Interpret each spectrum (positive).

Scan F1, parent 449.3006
top, above 50% of base peak: 74.0970 [C4H12N+],253.1948 [C19H25+ loss of C6H16N2O5]. high, 20-50%: 136.0617,254.1984. mid, 5-20%: 57.0706 [C4H9+],58.0656 [C3H8N+],60.0451 [C2H6NO+],81.0701 [C6H9+],93.0700 [C7H9+],95.0857 [C7H11+],105.0699 [C8H9+],107.0859 [C8H11+],109.0649 [C7H9O+],109.1015 [C8H13+],119.0855 [C9H11+],121.1012,123.1163,131.0853,133.1006,135.1163,145.1008,147.1162,151.0618,155.0856 [C12H11+],159.1164,171.1172,173.1321,183.1166 [C14H15+],185.1317,197.1326 [C15H17+],199.1474 [C15H19+],211.1480 [C16H19+],212.1505,259.1681,313.2140. low, below 5%: 69.0703 [C5H9+].
Identity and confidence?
The ion is C25H41N2O5+. This ion alone may not settle the call. Observed at 5.0 min.

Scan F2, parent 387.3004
top, above 50% of base peak: 121.1013,147.0804 [C10H11O+],251.1791,269.1904 [C19H25O+ loss of C5H14N2O],269.2266 [C20H29+ loss of C4H10N2O2],329.2105. high, 20-50%: 107.0858 [C8H11+],175.1117 [C12H15O+],253.1949 [C19H25+ loss of C5H14N2O2],270.2278,387.3004 [C24H39N2O2+ precursor]. mid, 5-20%: 60.0450 [C2H6NO+],95.0859 [C7H11+],109.1014 [C8H13+],123.1168,131.0854,133.1011,145.1010,147.1165,149.0962 [C10H13O+],159.1168,161.0961 [C11H13O+],171.1166,173.1326,181.1224 [C11H17O2+],199.1479 [C15H19+ loss of C9H20N2O2],241.1948 [C18H25+ loss of C6H14N2O2],252.1825,254.1665 [C18H22O+•],270.1930,271.2025,297.1852,311.1998,313.2167 [C21H29O2+ loss of C3H10N2],328.2631 [C22H34NO+ loss of C2H5NO],330.2117.
Best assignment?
The ion is C24H39N2O2+. This ion alone may not settle the call. Observed at 5.1 min.

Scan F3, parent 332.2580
top, above 50% of base peak: 114.0915 [C6H12NO+],149.0960 [C10H13O+ loss of C11H21NO],255.2104 [C19H27+ loss of C2H7NO2],273.2208 [C19H29O+ loss of C2H5NO]. high, 20-50%: 60.0450 [C2H6NO+],82.0656 [C5H8N+],109.1014 [C8H13+],133.1011,147.1168,156.1018 [C8H14NO2+ loss of C13H20],159.1166,173.1324,199.1480 [C15H19+ loss of C6H15NO2],256.2137,332.2582 [C21H34NO2+ precursor]. mid, 5-20%: 72.0813 [C4H10N+],81.0704 [C6H9+],85.0653 [C5H9O+],95.0859 [C7H11+],105.0701 [C8H9+],107.0858 [C8H11+],121.1013,131.0857,135.1168,143.0854 [C11H11+ loss of C10H23NO2],147.0806 [C10H11O+ loss of C11H23NO],150.0993,157.1011,161.1324,171.1166,185.1324,213.1636 [C16H21+ loss of C5H13NO2],229.1587 [C16H21O+ loss of C5H13NO],244.2058 [C17H26N+ loss of C4H8O2],274.2240,303.2432.
Best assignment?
Likely formula C21H33NO2 ([M+H]+, ion C21H34NO2+). Observed at 4.8 min.
Candidates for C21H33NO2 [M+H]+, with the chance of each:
  C=C1CC23CCC4C(C)(NC(C)=O)CCCC4(C)C2CCC1(O)C3: 0.24
  not listed: 0.76

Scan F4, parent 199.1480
top, above 50% of base peak: 157.1011,199.1479 [C15H19+ precursor]. high, 20-50%: 143.0855 [C11H11+ loss of C4H8],145.1011,159.1168. mid, 5-20%: 69.0705 [C5H9+ loss of C10H10],74.0970,105.0700 [C8H9+ loss of C7H10],119.0858 [C9H11+ loss of C6H8],129.0700 [C10H9+ loss of C5H10],131.0855,142.0776 [C11H10+•],158.1047,171.1167,184.1246. low, below 5%: 55.0548 [C4H7+ loss of C11H12],81.0705 [C6H9+ loss of C9H10],100.0759,107.0857,144.0894,156.0933,160.1202,169.1011,170.1087,173.1329.
Identity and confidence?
The ion is C15H19+. Possibly formed in the source. Observed at 5.1 min.

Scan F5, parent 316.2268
top, above 50% of base peak: 316.2278 [C20H30NO2+ precursor]. high, 20-50%: 199.1482 [C15H19+ loss of C5H11NO2]. mid, 5-20%: 60.0451 [C2H6NO+],72.0814 [C4H10N+],81.0704 [C6H9+],93.0704 [C7H9+],95.0860 [C7H11+],105.0702 [C8H9+],107.0858 [C8H11+],109.1015 [C8H13+],119.0857 [C9H11+ loss of C11H19NO2],121.1013,123.1171,131.0858,133.0645 [C9H9O+ loss of C11H21NO],133.1015,143.0855 [C11H11+ loss of C9H19NO2],145.1012,147.0805 [C10H11O+ loss of C10H19NO],147.1167,148.1115 [C10H14N+ loss of C10H16O2],149.0962 [C10H13O+ loss of C10H17NO],157.1012,159.1167,171.1163,173.1327,175.1119 [C12H15O+ loss of C8H15NO],185.1328,197.1323 [C15H17+ loss of C5H13NO2],201.1639 [C15H21+ loss of C5H9NO2],213.1639 [C16H21+ loss of C4H9NO2],241.1947 [C18H25+ loss of C2H5NO2],253.1956 [C19H25+ loss of CH5NO2],257.1902 [C18H25O+ loss of C2H5NO],259.1697 [C17H23O2+ loss of C3H7N],271.2058 [C19H27O+ loss of CH3NO].
Best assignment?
The ion is C20H30NO2+. Observed at 5.1 min.

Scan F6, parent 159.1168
top, above 50% of base peak: 117.0701 [C9H9+ loss of C3H6],159.1168. high, 20-50%: 105.0702 [C8H9+ loss of C4H6],131.0856. mid, 5-20%: 55.9351,91.0548 [C7H7+ loss of C5H8],118.0734,119.0857 [C9H11+ loss of C3H4],128.9509,133.1013,135.9456,137.9867,138.9860,144.0936 [C11H12+•],146.9612. low, below 5%: 57.0342,67.0547 [C5H7+ loss of C7H8],72.9378,78.9502,79.9495,81.0705 [C6H9+ loss of C6H6],90.9482,113.9638,114.9711,115.9702,116.0708,129.0705 [C10H9+ loss of C2H6],130.0776,131.9743,132.0656,132.0888,133.0650,134.0814,138.0346,153.9559,157.1012.
Best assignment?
The ion is C12H15+. Observed at 4.9 min.

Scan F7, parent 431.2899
top, above 50% of base peak: 253.1948 [C19H25+ loss of C6H14N2O4],313.2156 [C21H29O2+ loss of C4H10N2O2]. high, 20-50%: 211.1480 [C16H19+],254.1983,314.2168,431.2884 [C25H39N2O4+ precursor]. mid, 5-20%: 58.0658 [C3H8N+],60.0451 [C2H6NO+],74.0970 [C4H12N+],95.0858 [C7H11+],107.0859 [C8H11+],109.1014 [C8H13+],121.1014,131.0855,133.1010,145.1012,147.1168,155.0854 [C12H11+],157.1012,159.1168,171.1167,183.1166 [C14H15+],197.1324 [C15H17+],213.1636 [C16H21+],312.2316 [C21H30NO+ loss of C4H9NO3],328.1984,330.2428 [C21H32NO2+ loss of C4H7NO2],372.2517. low, below 5%: 81.0705 [C6H9+],173.1331,212.1510,238.1711,248.1363,281.1895 [C20H25O+ loss of C5H14N2O3],332.2200,373.2520.
Best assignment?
The ion is C25H39N2O4+. This ion alone may not settle the call. Observed at 5.1 min.

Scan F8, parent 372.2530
top, above 50% of base peak: 253.1946 [C19H25+ loss of C4H9NO3]. high, 20-50%: 197.1323 [C15H17+ loss of C8H17NO3],211.1479 [C16H19+ loss of C7H15NO3],254.1981,269.1895 [C19H25O+ loss of C4H9NO2],294.2425,315.1947. mid, 5-20%: 60.0450 [C2H6NO+],71.0497 [C4H7O+],74.0970 [C4H12N+],81.0703 [C6H9+],95.0859 [C7H11+],107.0857 [C8H11+],109.1014 [C8H13+],133.1012,147.0803 [C10H11O+],147.1165,155.0854 [C12H11+],157.1011,159.1166,169.1010 [C13H13+],171.1167,173.1325,183.1166 [C14H15+ loss of C9H19NO3],195.1167 [C15H15+ loss of C8H19NO3],199.1480 [C15H19+ loss of C8H15NO3],251.1791 [C19H23+ loss of C4H11NO3],255.2100,270.1917,270.2213 [C19H28N+ loss of C4H6O3],292.2262,295.2457,297.1837,298.2163 [C20H28NO+ loss of C3H6O2],312.2312,330.2423 [C21H32NO2+ loss of C2H2O].
What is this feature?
The ion is C23H34NO3+. This ion alone may not settle the call. Observed at 5.0 min.

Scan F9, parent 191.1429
top, above 50% of base peak: 71.0497 [C4H7O+ loss of C9H12],105.0701 [C8H9+ loss of C5H10O],107.0858 [C8H11+ loss of C5H8O],121.1012,123.0805 [C8H11O+ loss of C5H8],133.1012,135.0805 [C9H11O+ loss of C4H8],135.1168,139.9819,167.9770,173.1323,191.1427 [C13H19O+ precursor]. high, 20-50%: 60.0451,67.0549 [C5H7+ loss of C8H12O],85.0653 [C5H9O+ loss of C8H10],93.0702 [C7H9+ loss of C6H10O],95.0858 [C7H11+ loss of C6H8O],109.0649 [C7H9O+ loss of C6H10],109.1014 [C8H13+ loss of C5H6O],116.9663,119.0856 [C9H11+ loss of C4H8O],131.0856,135.0440,145.1011,147.1167,149.0961 [C10H13O+ loss of C3H6],149.1322,152.1432. mid, 5-20%: 58.0658,69.0705 [C5H9+ loss of C8H10O],81.0704 [C6H9+ loss of C7H10O],91.0547 [C7H7+ loss of C6H12O],105.9633,121.0651 [C8H9O+ loss of C5H10],148.0882 [C10H12O+•],154.9692.
What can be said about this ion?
The ion is C13H19O+. Observed at 4.8 min.

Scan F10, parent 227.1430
top, above 50% of base peak: 171.0804 [C12H11O+ loss of C4H8],227.1429 [C16H19O+ precursor]. high, 20-50%: 133.0648 [C9H9O+ loss of C7H10],185.0960 [C13H13O+ loss of C3H6]. mid, 5-20%: 69.0705 [C5H9+ loss of C11H10O],81.0704 [C6H9+ loss of C10H10O],95.0859 [C7H11+ loss of C9H8O],107.0495 [C7H7O+ loss of C9H12],145.0648 [C10H9O+ loss of C6H10],147.0804 [C10H11O+ loss of C6H8],157.0647 [C11H9O+ loss of C5H10],159.0806 [C11H11O+ loss of C5H8],172.0838,198.1037,199.1115 [C14H15O+ loss of C2H4]. low, below 5%: 107.0858 [C8H11+ loss of C8H8O],121.0649,171.1144,173.0972,186.0999,212.1195.
Best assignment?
The ion is C16H19O+. Observed at 5.1 min.

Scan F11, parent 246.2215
top, above 50% of base peak: 246.2215 [C17H28N+ precursor]. mid, 5-20%: 107.0858 [C8H11+ loss of C9H17N],119.0857 [C9H11+ loss of C8H17N],189.1637 [C14H21+ loss of C3H7N]. low, below 5%: 60.0451,67.0548 [C5H7+ loss of C12H21N],69.0705 [C5H9+ loss of C12H19N],81.0705 [C6H9+ loss of C11H19N],93.0703 [C7H9+ loss of C10H19N],95.0861 [C7H11+ loss of C10H17N],105.0703 [C8H9+ loss of C9H19N],109.1015 [C8H13+ loss of C9H15N],121.1012,122.1094,123.0444,123.0805,123.1173,124.0872,131.0856,133.1011,135.1168,145.1012,147.0802,147.1172,159.1166,161.0958,161.1323,173.0962,173.1324,187.1483 [C14H19+ loss of C3H9N],189.0908,201.1280,201.1638 [C15H21+ loss of C2H7N],218.1899 [C15H24N+ loss of C2H4],229.1590,229.1948 [C17H25+ loss of NH3].
Best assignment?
The ion is C17H28N+. Observed at 5.0 min.

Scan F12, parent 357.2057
top, above 50% of base peak: 187.1116 [C13H15O+ loss of C9H14O3]. high, 20-50%: 315.1950 [C20H27O3+ loss of C2H2O]. mid, 5-20%: 60.0450,109.1015 [C8H13+],129.0699 [C10H9+],131.0856,133.1012,145.1012,147.0804 [C10H11O+],147.1168,159.1168,169.1010 [C13H13+ loss of C9H16O4],173.0965 [C12H13O+ loss of C10H16O3],173.1323,188.1150,195.1167 [C15H15+ loss of C7H14O4],199.1119 [C14H15O+ loss of C8H14O3],251.1789 [C19H23+ loss of C3H6O4],253.1945 [C19H25+ loss of C3H4O4],255.2104 [C19H27+ loss of C3H2O4],269.1895 [C19H25O+ loss of C3H4O3],299.1999 [C20H27O2+ loss of C2H2O2],301.2157 [C20H29O2+ loss of C2O2],311.1998,316.1975,357.2053 [C22H29O4+ precursor]. low, below 5%: 121.1014,143.0854 [C11H11+],157.1014,161.0961 [C11H13O+ loss of C11H16O3],181.1010 [C14H13+ loss of C8H16O4],209.1323 [C16H17+ loss of C6H12O4],211.1479 [C16H19+ loss of C6H10O4],252.1827,270.1932,297.1840.
Annotation?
The ion is C22H29O4+. Class: Prenol lipids. Observed at 4.8 min.

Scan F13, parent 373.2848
top, above 50% of base peak: 253.1946 [C19H25+ loss of C4H12N2O2]. high, 20-50%: 133.1011,211.1478 [C16H19+ loss of C7H18N2O2]. mid, 5-20%: 60.0450 [C2H6NO+],95.0859 [C7H11+],107.0857 [C8H11+],109.1013 [C8H13+],121.1013,123.1169,125.0962 [C8H13O+],131.0856,147.1166,149.0960 [C10H13O+],153.0908 [C9H13O2+],155.0853 [C12H11+],159.1167,171.1166,173.1323,183.1168 [C14H15+ loss of C9H22N2O2],197.1322 [C15H17+ loss of C8H20N2O2],255.2106 [C19H27+ loss of C4H10N2O2],271.2053 [C19H27O+ loss of C4H10N2O],299.2002 [C20H27O2+ loss of C3H10N2],316.2266 [C20H30NO2+ loss of C3H7N],317.2105,358.2372. low, below 5%: 81.0703 [C6H9+],117.0701 [C9H9+],145.1010,169.1010 [C13H13+],185.1322,199.1481,201.1636 [C15H21+ loss of C8H16N2O2],239.1425,257.1528,281.1900 [C20H25O+ loss of C3H12N2O].
Identity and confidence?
The ion is C23H37N2O2+. This ion alone may not settle the call. Observed at 4.8 min.

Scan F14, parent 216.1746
top, above 50% of base peak: 157.1012,199.1480 [C15H19+ loss of NH3],216.1745 [C15H22N+ precursor]. high, 20-50%: 143.0856 [C11H11+ loss of C4H11N]. mid, 5-20%: 69.0704 [C5H9+ loss of C10H13N],105.0702 [C8H9+ loss of C7H13N],119.0858 [C9H11+ loss of C6H11N],131.0856,142.0776,145.1009,158.1047,159.1168,171.1167,173.1328,174.1273 [C12H16N+ loss of C3H6],175.1473 [C13H19+ loss of C2H3N],200.1514. low, below 5%: 55.0550,81.0702,95.0858,107.0856,109.1017 [C8H13+ loss of C7H9N],129.0700 [C10H9+ loss of C5H13N],133.1011,147.1167,161.0963,161.1325,175.1133,194.9432,197.1321,201.1664.
Which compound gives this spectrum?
The ion is C15H22N+. Observed at 5.1 min.

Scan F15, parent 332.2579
top, above 50% of base peak: 227.1428,255.2105 [C19H27+ loss of C2H7NO2],332.2585 [C21H34NO2+ precursor]. high, 20-50%: 60.0451 [C2H6NO+],81.0705 [C6H9+],93.0703 [C7H9+],95.0860 [C7H11+],105.0702 [C8H9+],107.0858 [C8H11+],109.1015 [C8H13+],119.0857 [C9H11+],121.1014,123.0806 [C8H11O+],131.0857,133.1012,145.1011,147.1168,149.0960 [C10H13O+ loss of C11H21NO],159.1171,171.0805 [C12H11O+ loss of C9H23NO],173.1324,213.1635 [C16H21+ loss of C5H13NO2],256.2132,273.1483,273.2177. mid, 5-20%: 59.0499 [C3H7O+],69.0705 [C5H9+],123.1170,133.0648 [C9H9O+ loss of C12H25NO],135.1168,147.0805 [C10H11O+ loss of C11H23NO],157.1017,161.1323,171.1165,215.1430 [C15H19O+ loss of C6H15NO],228.1460.
Identity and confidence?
Likely formula C21H33NO2 ([M+H]+, ion C21H34NO2+). Observed at 5.1 min.
Candidates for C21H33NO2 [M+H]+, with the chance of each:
  C=C1CC23CCC4C(C)(NC(C)=O)CCCC4(C)C2CCC1(O)C3: 0.24
  not listed: 0.76

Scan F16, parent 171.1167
top, above 50% of base peak: 131.0856,143.0855 [C11H11+ loss of C2H4],171.1167. high, 20-50%: 57.0342,72.0450,89.0714,129.0700 [C10H9+ loss of C3H6],156.0933 [C12H12+•]. mid, 5-20%: 55.0550 [C4H7+ loss of C9H8],83.0860 [C6H11+ loss of C7H4],91.0546 [C7H7+ loss of C6H8],128.0618 [C10H8+•],132.0790,132.0908,142.0776 [C11H10+•],144.0891,145.1013,146.0810,148.9770,149.9402. low, below 5%: 57.0706,90.9037,115.0549,117.0703,122.0194,130.0748,131.9301,132.0656,141.0693,150.0143,157.0970.
Best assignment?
The ion is C13H15+. Observed at 5.0 min.

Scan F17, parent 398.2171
top, above 50% of base peak: 74.0970,107.0858 [C8H11+]. high, 20-50%: 75.0446 [C3H7O2+],121.1013,167.1066 [C10H15O2+],283.2051. mid, 5-20%: 57.0705 [C4H9+],60.0451,81.0705 [C6H9+],93.0704 [C7H9+],95.0859 [C7H11+],105.0701 [C8H9+],108.0889,109.0651 [C7H9O+],109.1010 [C8H13+],119.0856 [C9H11+],121.0655 [C8H9O+],123.1172,131.0857,133.1014,145.0644 [C10H9O+],145.1011,147.0806 [C10H11O+],149.0962 [C10H13O+],157.1005,159.0805 [C11H11O+],159.1166,161.0961 [C11H13O+],171.1170,179.0703 [C10H11O3+],185.1324,187.1119 [C13H15O+],267.1724,283.1689 [C19H23O2+ loss of CH9NO5],342.2425,347.1830.
Which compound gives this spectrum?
The ion is C20H32NO7+. Observed at 5.1 min.

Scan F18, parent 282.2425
top, above 50% of base peak: 85.0653 [C5H9O+ loss of C12H23NO],95.0859 [C7H11+ loss of C10H21NO2],109.1015 [C8H13+ loss of C9H19NO2],145.1012,149.1324,205.1951 [C15H25+ loss of C2H7NO2]. high, 20-50%: 60.0451,69.0706 [C5H9+],81.0705 [C6H9+],107.0857 [C8H11+ loss of C9H21NO2],121.1014,123.1169,131.0855,135.1170,147.1167,155.0853,159.1169,163.1483 [C12H19+ loss of C5H13NO2],183.1168,195.1169,197.1325,211.1116,225.1278,239.1790. mid, 5-20%: 59.0498 [C3H7O+],93.0705 [C7H9+ loss of C10H23NO2],133.1010,147.0805 [C10H11O+ loss of C7H21NO],157.1014,171.1171,173.1326,181.1012,185.1325,198.1362,206.1987,225.1633.
What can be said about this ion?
The ion is C17H32NO2+. Observed at 5.2 min.

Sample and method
Source given for the study: environmental samples
Instrument: Q Exactive HF
Preparation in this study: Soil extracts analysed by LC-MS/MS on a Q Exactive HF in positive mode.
Method: positive mode LC-MS/MS, Q Exactive HF
Material: forest soil
Setting: forest
Study: Tuebingen Forest Soil Meta-Metabolome
